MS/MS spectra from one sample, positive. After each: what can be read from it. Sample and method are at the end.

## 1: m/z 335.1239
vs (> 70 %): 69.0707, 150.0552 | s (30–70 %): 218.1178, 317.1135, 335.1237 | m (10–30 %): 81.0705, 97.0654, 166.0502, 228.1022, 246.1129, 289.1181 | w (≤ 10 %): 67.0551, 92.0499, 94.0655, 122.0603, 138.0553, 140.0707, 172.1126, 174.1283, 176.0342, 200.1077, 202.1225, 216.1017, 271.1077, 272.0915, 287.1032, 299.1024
Ion formula C16H19N2O6+; adduct and structure open. Collision energy 27.5.
Peaks: 67.0551: C5H7+; 69.0707: C5H9+; 81.0705: C6H9+; 92.0499: C6H6N+; 94.0655: C6H8N+; 97.0654: C6H9O+; 122.0603: C7H8NO+; 138.0553: C7H8NO2+ (loss of C9H11NO4); 140.0707: C7H10NO2+ (loss of C9H9NO4); 150.0552: C8H8NO2+ (loss of C8H11NO4); 166.0502: C8H8NO3+ (loss of C8H11NO3); 172.1126: C12H14N+ (loss of C4H5NO6); 174.1283: C12H16N+ (loss of C4H3NO6); 176.0342: C9H6NO3+ (loss of C7H13NO3); 200.1077: C13H14NO+ (loss of C3H5NO5); 202.1225: C13H16NO+ (loss of C3H3NO5); 216.1017: C13H14NO2+ (loss of C3H5NO4); 218.1178: C13H16NO2+ (loss of C3H3NO4); 228.1022: C14H14NO2+ (loss of C2H5NO4); 246.1129: C14H16NO3+ (loss of C2H3NO3); 271.1077: C15H15N2O3+ (loss of CH2O2 + H2O); 272.0915: C15H14NO4+ (loss of CH5NO2); 287.1032: C15H15N2O4+ (loss of CH4O2); 289.1181: C15H17N2O4+ (loss of CH2O2); 299.1024: C16H15N2O4+ (loss of 2 H2O); 317.1135: C16H17N2O5+ (loss of H2O); 335.1237: C16H19N2O6+ (precursor)

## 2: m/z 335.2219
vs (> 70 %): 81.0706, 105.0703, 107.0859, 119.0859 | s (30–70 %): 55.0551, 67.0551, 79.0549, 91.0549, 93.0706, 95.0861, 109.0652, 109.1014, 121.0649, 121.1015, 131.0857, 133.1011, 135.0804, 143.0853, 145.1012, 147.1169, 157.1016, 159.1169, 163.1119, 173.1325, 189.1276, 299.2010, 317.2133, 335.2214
Ion formula C20H31O4+; adduct and structure open. Collision energy 27.5.
Peaks: 55.0551: C4H7+; 67.0551: C5H7+; 79.0549: C6H7+; 81.0706: C6H9+; 91.0549: C7H7+; 93.0706: C7H9+; 95.0861: C7H11+; 105.0703: C8H9+; 107.0859: C8H11+; 109.0652: C7H9O+; 109.1014: C8H13+; 119.0859: C9H11+; 121.0649: C8H9O+; 121.1015: C9H13+; 131.0857: C10H11+; 133.1011: C10H13+; 135.0804: C9H11O+; 143.0853: C11H11+ (loss of C9H20O4); 145.1012: C11H13+ (loss of C9H18O4); 147.1169: C11H15+ (loss of C9H16O4); 157.1016: C12H13+ (loss of C8H18O4); 159.1169: C12H15+ (loss of C8H16O4); 163.1119: C11H15O+ (loss of C9H16O3); 173.1325: C13H17+ (loss of C7H14O4); 189.1276: C13H17O+ (loss of C7H14O3); 299.2010: C20H27O2+ (loss of 2 H2O); 335.2214: C20H31O4+ (precursor)

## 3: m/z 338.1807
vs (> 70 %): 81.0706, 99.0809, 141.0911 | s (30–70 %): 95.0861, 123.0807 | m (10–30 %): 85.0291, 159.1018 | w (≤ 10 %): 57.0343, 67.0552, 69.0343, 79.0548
Likely formula C14H24O8 ([M+NH4]+, ion C14H28NO8+). Collision energy 27.5.
Peaks: 57.0343: C3H5O+; 67.0552: C5H7+; 69.0343: C4H5O+; 79.0548: C6H7+; 81.0706: C6H9+; 85.0291: C4H5O2+; 95.0861: C7H11+; 99.0809: C6H11O+; 123.0807: C8H11O+; 141.0911: C8H13O2+ (loss of C6H15NO6); 159.1018: C8H15O3+ (loss of C6H13NO5)

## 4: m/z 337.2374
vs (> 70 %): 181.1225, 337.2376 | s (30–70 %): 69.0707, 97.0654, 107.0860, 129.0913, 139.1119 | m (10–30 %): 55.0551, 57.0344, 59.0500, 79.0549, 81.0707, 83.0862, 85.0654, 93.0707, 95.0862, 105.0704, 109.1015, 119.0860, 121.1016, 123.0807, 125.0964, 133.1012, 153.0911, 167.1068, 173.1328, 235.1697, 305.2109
Ion formula C20H33O4+; adduct and structure open. Collision energy 27.5.
Peaks: 55.0551: C4H7+; 57.0344: C3H5O+; 59.0500: C3H7O+; 69.0707: C5H9+; 79.0549: C6H7+; 81.0707: C6H9+; 83.0862: C6H11+; 85.0654: C5H9O+; 93.0707: C7H9+; 95.0862: C7H11+; 97.0654: C6H9O+; 105.0704: C8H9+; 107.0860: C8H11+; 109.1015: C8H13+; 119.0860: C9H11+; 121.1016: C9H13+; 123.0807: C8H11O+; 125.0964: C8H13O+; 129.0913: C7H13O2+; 133.1012: C10H13+; 139.1119: C9H15O+ (loss of C11H18O3); 153.0911: C9H13O2+ (loss of C11H20O2); 167.1068: C10H15O2+ (loss of C10H18O2); 173.1328: C13H17+ (loss of C7H16O4); 181.1225: C11H17O2+ (loss of C9H16O2); 235.1697: C15H23O2+ (loss of C5H10O2); 305.2109: C19H29O3+ (loss of CH4O); 337.2376: C20H33O4+ (precursor)

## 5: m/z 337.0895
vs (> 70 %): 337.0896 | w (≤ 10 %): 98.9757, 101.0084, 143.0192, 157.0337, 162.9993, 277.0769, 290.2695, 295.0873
Unknown. Collision energy 27.5.

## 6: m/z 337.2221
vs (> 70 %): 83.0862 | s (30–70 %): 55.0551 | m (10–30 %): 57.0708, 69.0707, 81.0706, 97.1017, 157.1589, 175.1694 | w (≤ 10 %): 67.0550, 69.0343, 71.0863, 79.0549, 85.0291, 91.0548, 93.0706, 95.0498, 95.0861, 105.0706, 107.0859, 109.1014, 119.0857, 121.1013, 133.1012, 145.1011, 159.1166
Likely formula C16H32O7 ([M+H]+, ion C16H33O7+). Collision energy 27.5.
Peaks: 55.0551: C4H7+; 57.0708: C4H9+; 67.0550: C5H7+; 69.0343: C4H5O+; 69.0707: C5H9+; 71.0863: C5H11+; 79.0549: C6H7+; 81.0706: C6H9+; 83.0862: C6H11+; 85.0291: C4H5O2+; 91.0548: C7H7+; 93.0706: C7H9+; 95.0498: C6H7O+; 95.0861: C7H11+; 97.1017: C7H13+; 105.0706: C8H9+; 107.0859: C8H11+; 109.1014: C8H13+; 119.0857: C9H11+; 121.1013: C9H13+; 133.1012: C10H13+; 145.1011: C11H13+ (loss of C5H20O7); 157.1589: C10H21O+ (loss of C6H12O6); 159.1166: C12H15+ (loss of C4H18O7); 175.1694: C10H23O2+ (loss of C6H10O5)

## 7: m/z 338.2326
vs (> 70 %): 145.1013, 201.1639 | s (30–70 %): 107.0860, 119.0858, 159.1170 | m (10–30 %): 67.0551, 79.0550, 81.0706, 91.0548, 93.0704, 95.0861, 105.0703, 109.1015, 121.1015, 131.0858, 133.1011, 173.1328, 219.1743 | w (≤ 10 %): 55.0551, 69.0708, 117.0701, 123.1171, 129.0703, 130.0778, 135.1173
Likely formula C19H28O4 ([M+NH4]+, ion C19H32NO4+). Collision energy 27.5.
Peaks: 55.0551: C4H7+; 67.0551: C5H7+; 69.0708: C5H9+; 79.0550: C6H7+; 81.0706: C6H9+; 91.0548: C7H7+; 93.0704: C7H9+; 95.0861: C7H11+; 105.0703: C8H9+; 107.0860: C8H11+; 109.1015: C8H13+; 117.0701: C9H9+; 119.0858: C9H11+; 121.1015: C9H13+; 123.1171: C9H15+; 129.0703: C10H9+; 131.0858: C10H11+; 133.1011: C10H13+; 135.1173: C10H15+; 145.1013: C11H13+ (loss of C8H19NO4); 159.1170: C12H15+ (loss of C7H17NO4); 173.1328: C13H17+ (loss of C6H15NO4); 201.1639: C15H21+ (loss of C4H11NO4); 219.1743: C15H23O+ (loss of C4H9NO3)

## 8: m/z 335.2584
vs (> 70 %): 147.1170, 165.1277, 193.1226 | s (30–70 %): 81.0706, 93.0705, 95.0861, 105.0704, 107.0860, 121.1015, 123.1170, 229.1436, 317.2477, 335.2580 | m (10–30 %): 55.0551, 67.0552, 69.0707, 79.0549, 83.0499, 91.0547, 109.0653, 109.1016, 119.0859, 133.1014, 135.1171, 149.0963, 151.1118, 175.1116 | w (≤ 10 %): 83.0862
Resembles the [M+H]+ spectrum of FA 18:4 (m/z 277.2162); the precursor differs by +C3H6O. That gives C21H34O3 ([M+H]+). The link is tentative. Collision energy 27.5.
Peaks: 55.0551: C4H7+; 67.0552: C5H7+; 69.0707: C5H9+; 79.0549: C6H7+; 81.0706: C6H9+; 83.0499: C5H7O+; 83.0862: C6H11+; 91.0547: C7H7+; 93.0705: C7H9+; 95.0861: C7H11+; 105.0704: C8H9+; 107.0860: C8H11+; 109.0653: C7H9O+; 109.1016: C8H13+; 119.0859: C9H11+; 121.1015: C9H13+; 123.1170: C9H15+; 133.1014: C10H13+; 135.1171: C10H15+; 147.1170: C11H15+ (loss of C10H20O3); 149.0963: C10H13O+ (loss of C11H22O2); 151.1118: C10H15O+ (loss of C11H20O2); 165.1277: C11H17O+ (loss of C10H18O2); 175.1116: C12H15O+ (loss of C9H20O2); 193.1226: C12H17O2+ (loss of C9H18O); 317.2477: C21H33O2+ (loss of H2O); 335.2580: C21H35O3+ (precursor)

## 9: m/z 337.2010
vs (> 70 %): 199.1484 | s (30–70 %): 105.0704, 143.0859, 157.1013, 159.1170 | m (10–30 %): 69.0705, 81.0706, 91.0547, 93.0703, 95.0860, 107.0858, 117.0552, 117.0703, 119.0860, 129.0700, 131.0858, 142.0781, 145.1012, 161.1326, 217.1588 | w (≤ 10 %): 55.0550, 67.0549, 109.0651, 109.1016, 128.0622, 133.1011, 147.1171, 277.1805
Likely formula C19H28O5 ([M+H]+, ion C19H29O5+). Collision energy 27.5.
Peaks: 55.0550: C4H7+; 67.0549: C5H7+; 69.0705: C5H9+; 81.0706: C6H9+; 91.0547: C7H7+; 93.0703: C7H9+; 95.0860: C7H11+; 105.0704: C8H9+; 107.0858: C8H11+; 109.0651: C7H9O+; 109.1016: C8H13+; 117.0552: C5H9O3+; 117.0703: C9H9+; 119.0860: C9H11+; 129.0700: C10H9+; 131.0858: C10H11+; 133.1011: C10H13+; 142.0781: C11H10+•; 143.0859: C11H11+ (loss of C8H18O5); 145.1012: C11H13+ (loss of C8H16O5); 147.1171: C11H15+ (loss of C8H14O5); 157.1013: C12H13+ (loss of C7H16O5); 159.1170: C12H15+ (loss of C7H14O5); 161.1326: C12H17+ (loss of C7H12O5); 199.1484: C15H19+ (loss of C4H10O5); 217.1588: C15H21O+ (loss of C4H8O4); 277.1805: C17H25O3+ (loss of C2H4O2)

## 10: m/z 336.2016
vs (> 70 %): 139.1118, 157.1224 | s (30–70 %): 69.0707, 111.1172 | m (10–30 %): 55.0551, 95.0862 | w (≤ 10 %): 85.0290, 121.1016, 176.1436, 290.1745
Likely formula C15H26O7 ([M+NH4]+, ion C15H30NO7+). Collision energy 27.5.
Peaks: 55.0551: C4H7+; 69.0707: C5H9+; 85.0290: C4H5O2+; 95.0862: C7H11+; 111.1172: C8H15+; 121.1016: C9H13+; 139.1118: C9H15O+ (loss of C6H15NO6); 157.1224: C9H17O2+ (loss of C6H13NO5); 176.1436: C12H18N+ (loss of C3H12O7)

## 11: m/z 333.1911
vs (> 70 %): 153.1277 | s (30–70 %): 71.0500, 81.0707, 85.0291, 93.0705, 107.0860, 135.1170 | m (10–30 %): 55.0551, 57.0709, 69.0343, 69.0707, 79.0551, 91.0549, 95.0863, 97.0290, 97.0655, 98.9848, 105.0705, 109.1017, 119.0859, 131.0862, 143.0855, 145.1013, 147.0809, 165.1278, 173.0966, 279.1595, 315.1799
Likely formula C16H28O7 ([M+H]+, ion C16H29O7+). Collision energy 27.5.
Peaks: 55.0551: C4H7+; 57.0709: C4H9+; 69.0343: C4H5O+; 69.0707: C5H9+; 71.0500: C4H7O+; 79.0551: C6H7+; 81.0707: C6H9+; 85.0291: C4H5O2+; 91.0549: C7H7+; 93.0705: C7H9+; 95.0863: C7H11+; 97.0290: C5H5O2+; 97.0655: C6H9O+; 105.0705: C8H9+; 107.0860: C8H11+; 109.1017: C8H13+; 119.0859: C9H11+; 131.0862: C10H11+; 135.1170: C10H15+ (loss of C6H14O7); 143.0855: C11H11+ (loss of C5H18O7); 145.1013: C11H13+ (loss of C5H16O7); 147.0809: C10H11O+ (loss of C6H18O6); 153.1277: C10H17O+ (loss of C6H12O6); 165.1278: C11H17O+ (loss of C5H12O6); 173.0966: C12H13O+ (loss of C4H16O6); 279.1595: C16H23O4+ (loss of 3 H2O); 315.1799: C16H27O6+ (loss of H2O)

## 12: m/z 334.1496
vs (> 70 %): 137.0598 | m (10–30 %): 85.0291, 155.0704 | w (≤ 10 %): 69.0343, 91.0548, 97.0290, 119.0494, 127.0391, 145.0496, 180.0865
Likely formula C14H20O8 ([M+NH4]+, ion C14H24NO8+). Class: Organooxygen compounds. Collision energy 27.5.
Structure candidates for C14H20O8 [M+NH4]+, most likely first: 2-Hydroxy-4-(2-hydroxyethyl)phenyl-beta-D-glucopyranoside, OCCc1ccc(OC2OC(CO)C(O)C(O)C2O)c(O)c1: 0.20; Cimidahurinine, OCCc1ccc(O)c(OC2OC(CO)C(O)C(O)C2O)c1: 0.09; something else: 0.71
Peaks: 69.0343: C4H5O+; 85.0291: C4H5O2+; 91.0548: C7H7+; 97.0290: C5H5O2+; 119.0494: C8H7O+; 127.0391: C6H7O3+; 137.0598: C8H9O2+ (loss of C6H15NO6); 145.0496: C6H9O4+ (loss of C8H15NO4); 155.0704: C8H11O3+ (loss of C6H13NO5); 180.0865: C6H14NO5+ (loss of C8H10O3)

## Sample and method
Species named by the depositors: Biancaea decapetala
MS platform: Q Exactive
Study: Reference metabolome of Biancaea decapetala, several tissues, redundant spectra removed
